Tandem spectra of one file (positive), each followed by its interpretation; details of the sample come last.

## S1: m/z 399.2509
(55.0548 330) <C4H7+>
(57.0704 835) <C4H9+ (*CCCC)>
(59.0497 74) <C3H7O+>
(83.0857 358) <C6H11+>
(98.9843 168) <H4O4P+>
(101.0962 480) <C6H13O+ (*CCOCCCC)>
(143.0106 165) <C2H8O5P+>
(199.0732 999) <C6H16O5P+>
(299.1615 331) <C12H28O6P+ (*OP(=O)(OCCOCCCC)OCCOCCCC)>
(399.2512 150) <precursor>
ID: [M+H]+ of C18H39O7P: Tri(butoxyethyl)phosphate, CCCCOCCOP(=O)(OCCOCCCC)OCCOCCCC. Confidence 0.96. Retention time: 272 s.
Ranked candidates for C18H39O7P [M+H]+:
  Tri(butoxyethyl)phosphate, CCCCOCCOP(=O)(OCCOCCCC)OCCOCCCC 0.96
  not listed 0.04

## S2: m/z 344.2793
(67.0546 660) <C5H7+>
(81.0701 999) <C6H9+>
(93.0700 892) <C7H9+>
(95.0856 786) <C7H11+>
(107.0856 511) <C8H11+>
(109.1013 493) <C8H13+>
(121.1013 565) <C9H13+>
(135.1169 450) <C10H15+>
(139.1119 704) <C9H15O+>
(277.2160 766) <C18H29O2+ loss of CH9NO2>
ID: C19H38NO4+; most likely C19H34O4 as [M+NH4]+. No structure assigned. Class: Fatty Acyls. Confidence 0.96. Retention time: 272 s.

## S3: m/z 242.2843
(57.0704 430) <C4H9+>
(71.0859 316) <C5H11+>
(85.1014 215) <C6H13+>
(95.0856 22)
(147.1171 17)
(159.1171 16)
(161.1327 17)
(173.1328 22)
(187.1486 27)
(242.2845 999) <precursor>
ID: Composition C16H36N+; not identified further. Confidence 1.00. Retention time: 273 s.

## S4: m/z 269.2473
(57.0704 999) <C4H9+>
(69.0703 925) <C5H9+>
(71.0859 774) <C5H11+>
(81.0701 710) <C6H9+>
(83.0858 857) <C6H11+>
(95.0856 631) <C7H11+>
(97.1013 768) <C7H13+>
(121.1013 595) <C9H13+>
(135.1170 654) <C10H15+>
(233.2267 576) <C17H29+ loss of 2 H2O>
ID: Composition C17H33O2+; not identified further. Confidence 1.00. Retention time: 274 s.
Ranked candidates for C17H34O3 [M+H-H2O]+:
  methyl 7-hydroxyhexadecanoate, CCCCCCCCCC(O)CCCCCC(=O)OC 0.07
  methyl 10-hydroxyhexadecanoate, CCCCCCC(O)CCCCCCCCC(=O)OC 0.07
  methyl 8-hydroxyhexadecanoate, CCCCCCCCC(O)CCCCCCC(=O)OC 0.06
  methyl 6-hydroxyhexadecanoate, CCCCCCCCCCC(O)CCCCC(=O)OC 0.05
  methyl 9-hydroxyhexadecanoate, CCCCCCCC(O)CCCCCCCC(=O)OC 0.03
  not listed 0.72

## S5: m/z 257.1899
(95.0856 119) <C7H11+>
(157.1015 135) <C12H13+>
(159.1172 114) <C12H15+ loss of C6H10O>
(171.1170 249) <C13H15+ loss of C5H10O>
(173.1329 129) <C13H17+ loss of C5H8O>
(199.1483 258) <C15H19+ loss of C3H6O>
(213.1641 181) <C16H21+ loss of C2H4O>
(215.1797 188) <C16H23+ loss of C2H2O>
(239.1795 182) <C18H23+ loss of H2O>
(257.1901 999) <precursor>
ID: Composition C18H25O+; not identified further. Confidence 1.00. Retention time: 274 s.

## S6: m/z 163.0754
(79.0544 44) <C6H7+ loss of C4H4O2>
(81.0701 51) <C6H9+ loss of C4H2O2>
(93.0700 74) <C7H9+ loss of C3H2O2>
(105.0336 999) <C7H5O+ loss of C3H6O>
(107.0856 86) <C8H11+ loss of C2O2>
(113.9637 85)
(121.0165 56)
(121.1011 53)
(139.0268 49)
(163.0757 272) <precursor>
ID: Composition C10H11O2+; not identified further. Confidence 1.00. Retention time: 274 s.
Ranked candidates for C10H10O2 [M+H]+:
  Allyl benzoate, C=CCOC(=O)c1ccccc1 0.10
  Benzoylacetone, CC(=O)CC(=O)c1ccccc1 0.10
  cyclopropyl benzoate, O=C(OC1CC1)c1ccccc1 0.06
  not listed 0.74

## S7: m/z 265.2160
(67.0546 749) <C5H7+>
(81.0701 999) <C6H9+>
(93.0699 278) <C7H9+>
(95.0856 836) <C7H11+>
(109.1013 432) <C8H13+>
(121.1013 401) <C9H13+>
(123.1170 290) <C9H15+>
(135.1170 413) <C10H15+>
(149.1327 263) <C11H17+>
(265.2166 250) <precursor>
ID: Composition C17H29O2+; not identified further. Confidence 1.00. Retention time: 275 s.

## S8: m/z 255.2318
(57.0704 843) <C4H9+>
(69.0703 992) <C5H9+>
(71.0859 550) <C5H11+>
(81.0701 759) <C6H9+>
(83.0857 999) <C6H11+>
(95.0856 632) <C7H11+>
(97.1013 814) <C7H13+>
(109.1014 475) <C8H13+>
(135.1169 568) <C10H15+>
(219.2113 472) <C16H27+ loss of 2 H2O>
ID: Composition C16H31O2+; not identified further. Confidence 1.00. Retention time: 275 s.

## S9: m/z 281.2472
(57.0704 519) <C4H9+>
(67.0546 517) <C5H7+>
(69.0703 927) <C5H9+>
(81.0701 973) <C6H9+>
(83.0857 687) <C6H11+>
(95.0856 999) <C7H11+>
(97.1013 750) <C7H13+>
(109.1012 604) <C8H13+>
(133.1012 399) <C10H13+>
(245.2266 504) <C18H29+ loss of 2 H2O>
ID: Composition C18H33O2+; not identified further. Confidence 1.00. Retention time: 278 s.

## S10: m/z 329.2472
(57.0704 274) <C4H9+>
(71.0859 329) <C5H11+>
(81.0701 360) <C6H9+>
(95.0856 999) <C7H11+>
(121.1013 173) <C9H13+>
(123.0805 431) <C8H11O+>
(141.0911 422) <C8H13O2+>
(141.1275 372) <C9H17O+>
(159.1019 389)
(329.2473 257) <precursor>
ID: Composition C22H33O2+; not identified further. Confidence 1.00. Retention time: 279 s.

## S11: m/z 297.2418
(67.0546 493) <C5H7+>
(69.0702 105) <C5H9+>
(81.0701 759) <C6H9+>
(85.1013 153) <C6H13+>
(95.0856 999) <C7H11+>
(109.1013 866) <C8H13+>
(113.0961 151) <C7H13O+>
(121.1013 113) <C9H13+>
(123.1169 254) <C9H15+>
(279.2317 330) <C18H31O2+ loss of H2O>
ID: Composition C18H33O3+; not identified further. Confidence 1.00. Retention time: 280 s.

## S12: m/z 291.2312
(81.0701 701) <C6H9+>
(93.0700 999) <C7H9+>
(95.0857 572) <C7H11+>
(105.0700 564) <C8H9+>
(107.0857 650) <C8H11+>
(109.1013 656) <C8H13+>
(121.1013 865) <C9H13+>
(133.1013 611) <C10H13+>
(135.1169 633) <C10H15+>
(291.2314 985) <precursor>
ID: Composition C19H31O2+; not identified further. Confidence 1.00. Retention time: 281 s.

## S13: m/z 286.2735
(57.0704 180) <C4H9+>
(62.0605 999) <C2H8NO+>
(81.0700 88) <C6H9+>
(83.0857 79) <C6H11+>
(95.0856 111) <C7H11+>
(109.1013 84) <C8H13+>
(180.0809 607)
(181.0888 395)
(269.2475 132) <C17H33O2+ loss of NH3>
(286.2738 193) <precursor>
ID: NAE 15:0, C17H35NO2, [M+H]+; N-acylethanolamine by its class-specific fragments. Retention time: 282 s.

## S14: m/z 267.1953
(55.0548 447) <C4H7+>
(57.0704 410) <C4H9+>
(67.0546 438) <C5H7+>
(69.0702 999) <C5H9+>
(71.0859 319) <C5H11+>
(81.0701 764) <C6H9+>
(83.0857 579) <C6H11+>
(95.0856 776) <C7H11+>
(97.1013 437) <C7H13+>
(109.1013 481) <C8H13+>
ID: Composition C16H27O3+; not identified further. Confidence 0.99. Retention time: 282 s.

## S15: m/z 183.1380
(55.0548 109) <C4H7+>
(57.0704 130) <C4H9+>
(68.9975 95) <C3HO2+>
(71.0131 578) <C3H3O2+>
(81.0701 125) <C6H9+>
(95.0856 106) <C7H11+ loss of C4H8O2>
(99.0441 123) <C5H7O2+ loss of C6H12>
(113.0598 231) <C6H9O2+ loss of C5H10>
(127.0755 86) <C7H11O2+ loss of C4H8>
(183.1382 999) <precursor>
ID: C11H19O2+; most likely C11H18O2 as [M+H]+. No structure assigned. Confidence 0.96. Retention time: 283 s.
Ranked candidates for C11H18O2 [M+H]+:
  2-hexyl-2,3-dihydropyran-4-one, CCCCCCC1CC(=O)C=CO1 0.18
  4-hexyl-3-hydroxycyclopent-2-en-1-one, CCCCCCC1CC(=O)C=C1O 0.04
  3-methyl-2-pentyl-2,3-dihydropyran-4-one, CCCCCC1OC=CC(=O)C1C 0.04
  2-methyl-2-pentyl-3H-pyran-4-one, CCCCCC1(C)CC(=O)C=CO1 0.04
  not listed 0.70

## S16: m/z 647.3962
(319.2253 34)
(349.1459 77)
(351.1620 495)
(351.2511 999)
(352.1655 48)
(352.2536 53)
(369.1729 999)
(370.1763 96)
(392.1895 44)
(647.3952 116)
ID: No annotation. Retention time: 284 s.

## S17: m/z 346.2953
(67.0546 175) <C5H7+>
(69.0702 101) <C5H9+>
(81.0700 313) <C6H9+>
(85.0649 108) <C5H9O+>
(95.0855 327) <C7H11+>
(109.1012 211) <C8H13+>
(123.1168 118) <C9H15+>
(279.2315 319) <C18H31O2+ loss of CH9NO2>
(311.2575 999) <C19H35O3+ loss of H2O + NH3>
(312.2609 94)
ID: C19H40NO4+; most likely C19H36O4 as [M+NH4]+. No structure assigned. Confidence 0.90. Retention time: 285 s.

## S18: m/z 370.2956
(57.0704 245) <C4H9+>
(71.0859 524) <C5H11+>
(85.1013 341) <C6H13+>
(89.0598 433)
(93.0700 113) <C7H9+>
(121.0649 830) <C8H9O+>
(133.0860 214)
(139.0755 98) <C8H11O2+>
(165.0912 624) <C10H13O2+>
(227.1281 999) <C12H19O4+>
ID: C21H40NO4+; most likely C21H36O4 as [M+NH4]+. No structure assigned. Confidence 0.95. Retention time: 288 s.
Ranked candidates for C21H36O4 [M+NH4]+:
  CCCCCCC(C)(C)c1ccc(OCCOCCOCCO)cc1 0.30
  not listed 0.70

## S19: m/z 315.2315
(81.0701 502) <C6H9+>
(95.0856 999) <C7H11+>
(113.0962 354) <C7H13O+>
(117.0700 418) <C9H9+>
(121.1013 362) <C9H13+>
(123.0805 664) <C8H11O+>
(131.0857 391) <C10H11+>
(145.1015 343) <C11H13+>
(159.1171 350) <C12H15+>
(315.2319 702) <precursor>
ID: Composition C21H31O2+; not identified further. Confidence 1.00. Retention time: 289 s.

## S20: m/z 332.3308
(58.0656 184) <C3H8N+>
(67.0546 44) <C5H7+>
(81.0702 67) <C6H9+>
(91.0543 560) <C7H7+>
(93.0699 35) <C7H9+>
(95.0855 50) <C7H11+>
(105.0699 46) <C8H9+>
(119.0856 41) <C9H11+>
(240.2687 286) <C16H34N+ loss of C7H8>
(332.3311 999) <precursor>
ID: Benzyl-dimethyl-tetradecylammonium, CCCCCCCCCCCCCC[N+](C)(C)Cc1ccccc1 or a close isomer (C23H42N, [M]+). Confidence 0.91. Retention time: 291 s.
Ranked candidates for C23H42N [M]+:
  Benzyl-dimethyl-tetradecylammonium, CCCCCCCCCCCCCC[N+](C)(C)Cc1ccccc1 0.91
  not listed 0.09

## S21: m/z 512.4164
(57.0704 84) <C4H9+>
(72.0811 77)
(81.0700 85) <C6H9+>
(89.0598 999) <C4H9O2+>
(107.0855 78) <C8H11+>
(109.1012 74) <C8H13+>
(121.1012 73) <C9H13+>
(133.0861 688) <C6H13O3+>
(177.1119 134) <C8H17O4+>
(327.2016 360) <C14H31O8+>
ID: C26H58NO8+; most likely C26H54O8 as [M+NH4]+. No structure assigned. Class: Organooxygen compounds. Confidence 0.92. Retention time: 291 s.
Ranked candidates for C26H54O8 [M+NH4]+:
  Dodecylheptaglycol, CCCCCCCCCCCCOCCOCCOCCOCCOCCOCCOCCO 0.30
  CCCCCCCCCCC(C)OCCOCCOCCOCCOCCOCCOCCO (in silico) 0.05
  not listed 0.65

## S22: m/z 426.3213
(57.0704 150) <C4H9+>
(71.0858 162) <C5H11+>
(72.0811 230) <C4H10N+>
(81.0701 155) <C6H9+>
(86.0966 188) <C5H12N+>
(141.1275 147) <C9H17O+>
(296.2581 147) <C18H34NO2+>
(362.3056 193) <C23H40NO2+ loss of CH2O2 + H2O>
(380.3164 999) <C23H42NO3+ loss of CH2O2>
(426.3217 417) <precursor>
ID: C24H44NO5+; most likely C24H43NO5 as [M+H]+. No structure assigned. Confidence 0.91. Retention time: 294 s.

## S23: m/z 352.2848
(67.0546 25) <C5H7+>
(81.0701 35) <C6H9+>
(95.0855 39) <C7H11+>
(97.1012 22) <C7H13+>
(109.1011 25) <C8H13+>
(222.1859 25) <C14H24NO+>
(266.2844 44) <C18H36N+ loss of C3H2O3>
(333.2432 24)
(334.2747 174) <C21H36NO2+ loss of H2O>
(352.2854 999) <precursor>
ID: C21H38NO3+; most likely C21H37NO3 as [M+H]+. No structure assigned. Confidence 0.84. Retention time: 296 s.
Ranked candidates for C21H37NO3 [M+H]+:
  melophlin S, CCCCCCCCCC(C)CCCC(O)=C1C(=O)C(C)N(C)C1=O 0.05
  melophlin Q, CC(C)CCCCCCCCCCCC(O)=C1C(=O)C(C)N(C)C1=O 0.04
  melophlin R, CCC(C)CCCCCCCCCCC(O)=C1C(=O)C(C)N(C)C1=O 0.04
  not listed 0.87

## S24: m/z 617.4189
(67.0546 118) <C5H7+>
(107.0856 138) <C8H11+>
(109.1013 999) <C8H13+>
(119.0857 178) <C9H11+>
(121.1013 131) <C9H13+>
(135.0805 126) <C9H11O+>
(147.0806 167) <C10H11O+>
(157.1014 120) <C12H13+>
(159.0806 136) <C11H11O+>
(167.1069 126)
ID: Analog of Fucoxanthin (CC(=O)OC1CC(C)(C)C(=C=CC(C)=CC=CC(C)=CC=CC=C(C)C=CC=C(C)C(=O)CC23OC2(C)CC(O)CC3(C)C)C(C)(O)C1); mass difference -42.0106, -C2H2O. (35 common, 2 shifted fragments) So [M+H]+ of C40H56O5. Suggests an acetyl group removed. Treat the relationship as a lead only. Retention time: 296 s.

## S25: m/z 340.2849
(60.0449 305) <C2H6NO+>
(69.0702 134) <C5H9+>
(81.0701 85) <C6H9+>
(83.0857 145) <C6H11+>
(95.0856 95) <C7H11+>
(97.1013 120) <C7H13+>
(263.2369 84) <C18H31O+ loss of C2H7NO2>
(280.2633 200) <C18H34NO+ loss of C2H4O2>
(298.2737 446) <C18H36NO2+ loss of C2H2O>
(340.2851 999) <precursor>
ID: C20H38NO3+; most likely C20H37NO3 as [M+H]+. No structure assigned. Confidence 0.80. Retention time: 297 s.

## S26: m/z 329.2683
(67.0546 380) <C5H7+>
(69.0702 280) <C5H9+>
(81.0700 657) <C6H9+>
(85.1013 276) <C6H13+>
(95.0856 719) <C7H11+>
(109.1013 514) <C8H13+>
(113.0961 257) <C7H13O+>
(135.1169 507) <C10H15+>
(153.1275 255) <C10H17O+>
(279.2315 999) <C18H31O2+ loss of CH6O2>
ID: C19H37O4+; most likely C19H36O4 as [M+H]+. No structure assigned. Confidence 0.84. Retention time: 297 s.

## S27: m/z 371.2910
(57.0704 99) <C4H9+>
(71.0859 118) <C5H11+>
(109.1013 96) <C8H13+>
(136.1123 435) <C9H14N+>
(137.0962 160) <C9H13O+>
(155.1069 377) <C9H15O2+>
(164.1072 274) <C10H14NO+>
(182.1178 900) <C10H16NO2+>
(200.1283 999) <C10H18NO3+>
(242.1389 94) <C12H20NO4+>
ID: C20H39N2O4+; most likely C20H35NO4 as [M+NH4]+. No structure assigned. Class: Fatty Acyls. Confidence 0.98. Retention time: 299 s.

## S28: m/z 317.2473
(81.0701 591) <C6H9+>
(91.0543 660) <C7H7+>
(95.0856 433) <C7H11+>
(105.0701 428) <C8H9+>
(119.0857 415) <C9H11+>
(131.0858 501) <C10H11+>
(145.1011 404) <C11H13+>
(169.1016 480) <C13H13+>
(285.2211 598) <C20H29O+ loss of CH4O>
(317.2467 999) <precursor>
ID: Composition C21H33O2+; not identified further. Confidence 1.00. Retention time: 300 s.

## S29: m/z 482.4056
(57.0704 301) <C4H9+>
(71.0859 330) <C5H11+>
(85.1013 220) <C6H13+>
(89.0598 999)
(116.0709 70)
(133.0861 601)
(177.1124 192)
(283.1747 265) <C12H27O7+>
(447.3463 51)
(465.3798 106) <C25H53O7+ loss of NH3>
ID: C25H56NO7+; most likely C25H52O7 as [M+NH4]+. No structure assigned. Class: Organooxygen compounds. Confidence 0.99. Retention time: 301 s.
Ranked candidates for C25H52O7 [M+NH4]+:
  CCCCCCCCCCCCCOCCOCCOCCOCCOCCOCCO 0.30
  CC(C)CCCCCCCCCCOCCOCCOCCOCCOCCOCCO 0.11
  not listed 0.59

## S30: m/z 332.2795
(57.0704 279) <C4H9+>
(81.0701 297) <C6H9+>
(91.0544 232) <C7H7+>
(95.0856 252) <C7H11+>
(109.1013 254) <C8H13+>
(127.1119 277) <C8H15O+>
(223.2062 283) <C15H27O+>
(251.2006 528) <C16H27O2+ loss of C2H11NO2>
(283.2265 999) <C17H31O3+ loss of CH7NO>
(297.2422 550) <C18H33O3+ loss of H2O + NH3>
ID: C18H38NO4+; most likely C18H34O4 as [M+NH4]+. No structure assigned. Confidence 0.96. Retention time: 302 s.

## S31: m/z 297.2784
(57.0704 233) <C4H9+>
(67.0546 121) <C5H7+>
(69.0703 174) <C5H9+>
(71.0859 180) <C5H11+>
(81.0701 231) <C6H9+>
(83.0856 123) <C6H11+>
(95.0856 287) <C7H11+>
(97.1013 123) <C7H13+>
(109.1013 158) <C8H13+>
(297.2784 999) <precursor>
ID: Level 3: related to FA 22:1, with -C3H6 (-42.0470 Da). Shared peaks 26, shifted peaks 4. So [M+H]+ of C19H36O2. Suggests C3H6 fewer (shorter chain). The formula is firmer than the structure. Retention time: 302 s.

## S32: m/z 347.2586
(81.0701 999) <C6H9+>
(93.0700 407) <C7H9+>
(95.0856 713) <C7H11+>
(109.1013 350) <C8H13+>
(119.0857 359) <C9H11+>
(121.1012 352) <C9H13+>
(133.1013 613) <C10H13+>
(217.1954 869) <C16H25+>
(329.2474 488) <C22H33O2+ loss of H2O>
(347.2589 384) <precursor>
ID: Composition C22H35O3+; not identified further. Confidence 1.00. Retention time: 303 s.

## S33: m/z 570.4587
(57.0704 68) <C4H9+>
(71.0859 65) <C5H11+>
(85.1014 46) <C6H13+>
(87.0442 45) <C4H7O2+>
(89.0598 999) <C4H9O2+>
(133.0861 630) <C6H13O3+>
(177.1124 182) <C8H17O4+>
(221.1384 31)
(371.2279 199) <C16H35O9+>
(447.3481 31)
ID: C29H64NO9+; most likely C29H60O9 as [M+NH4]+. No structure assigned. Confidence 0.96. Retention time: 304 s.
Ranked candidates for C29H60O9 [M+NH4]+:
  CCCCCCCCCCCC(C)OCCOCCOCCOCCOCCOCCOCCOCCO 0.26
  CCCCCCCCCCCCCOCCOCCOCCOCCOCCOCCOCCOCCO 0.14
  CCCCCCCCCCC(CC)OCCOCCOCCOCCOCCOCCOCCOCCO (in silico) 0.04
  CCCCCCC(CCCCCC)OCCOCCOCCOCCOCCOCCOCCOCCO (in silico) 0.03
  not listed 0.53

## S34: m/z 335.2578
(69.0703 70) <C5H9+>
(81.0701 112) <C6H9+>
(95.0856 131) <C7H11+>
(109.1014 96) <C8H13+>
(123.0806 195) <C8H11O+>
(151.1120 443) <C10H15O+>
(179.1434 405) <C12H19O+>
(279.1953 64) <C17H27O3+ loss of C4H8>
(303.2312 97) <C20H31O2+ loss of CH4O>
(335.2593 999) <precursor>
ID: Composition C21H35O3+; not identified further. Confidence 1.00. Retention time: 305 s.

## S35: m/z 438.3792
(57.0704 80) <C4H9+>
(71.0859 95) <C5H11+>
(85.1014 56) <C6H13+>
(89.0598 999)
(133.0861 623)
(151.0967 56) <C6H15O4+>
(177.1124 99)
(195.1229 44) <C8H19O5+>
(239.1491 563) <C10H23O6+>
(421.3535 40) <C23H49O6+ loss of NH3>
ID: C23H52NO6+; most likely C23H48O6 as [M+NH4]+. No structure assigned. Confidence 0.96. Retention time: 307 s.
Ranked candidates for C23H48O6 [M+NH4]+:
  2-[2-[2-[2-(2-tridecoxyethoxy)ethoxy]ethoxy]ethoxy]ethanol, CCCCCCCCCCCCCOCCOCCOCCOCCOCCO 0.22
  CCCCCCCCCCCC(C)OCCOCCOCCOCCOCCO (in silico) 0.05
  not listed 0.73

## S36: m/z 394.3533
(57.0704 87) <C4H9+>
(71.0859 87) <C5H11+>
(85.1013 66) <C6H13+>
(89.0598 999)
(107.0704 96) <C4H11O3+>
(133.0860 499)
(151.0967 84) <C6H15O4+>
(177.1124 83)
(195.1229 894) <C8H19O5+>
(377.3265 50) <C21H45O5+ loss of NH3>
ID: C21H48NO5+; most likely C21H44O5 as [M+NH4]+. No structure assigned. Confidence 0.98. Retention time: 308 s.
Ranked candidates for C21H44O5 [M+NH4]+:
  2-[2-[2-(2-tridecoxyethoxy)ethoxy]ethoxy]ethanol, CCCCCCCCCCCCCOCCOCCOCCOCCO 0.13
  2-[2-[2-(2-tridecan-7-yloxyethoxy)ethoxy]ethoxy]ethanol, CCCCCCC(CCCCCC)OCCOCCOCCOCCO 0.06
  CCCCCCCCCCCC(C)OCCOCCOCCOCCO (in silico) 0.04
  not listed 0.77

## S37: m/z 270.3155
(57.0704 364) <C4H9+>
(69.0703 71) <C5H9+>
(71.0859 256) <C5H11+>
(81.0700 51)
(85.1013 223) <C6H13+>
(95.0856 67)
(109.1013 50)
(147.1171 62)
(242.1542 59)
(270.3155 999) <precursor>
ID: Composition C18H40N+; not identified further. Class: Organonitrogen compounds. Confidence 1.00. Retention time: 313 s.

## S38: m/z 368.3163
(69.0702 33) <C5H9+>
(81.0702 41) <C6H9+>
(86.0966 212) <C5H12N+>
(95.0856 47) <C7H11+>
(100.1121 112) <C6H14N+>
(132.1020 122) <C6H14NO2+>
(250.2164 42) <C16H28NO+>
(268.2269 56) <C16H30NO2+>
(350.3059 161) <C22H40NO2+ loss of H2O>
(368.3165 999) <precursor>
ID: Composition C22H42NO3+; not identified further. Confidence 0.99. Retention time: 313 s.

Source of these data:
Source given for the study: environmental samples
Instrument: Q Exactive
Preparation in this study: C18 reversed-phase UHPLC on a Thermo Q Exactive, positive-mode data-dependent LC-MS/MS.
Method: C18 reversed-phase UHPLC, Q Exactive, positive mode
Data set: EMP 500 Metabolomics
Accession: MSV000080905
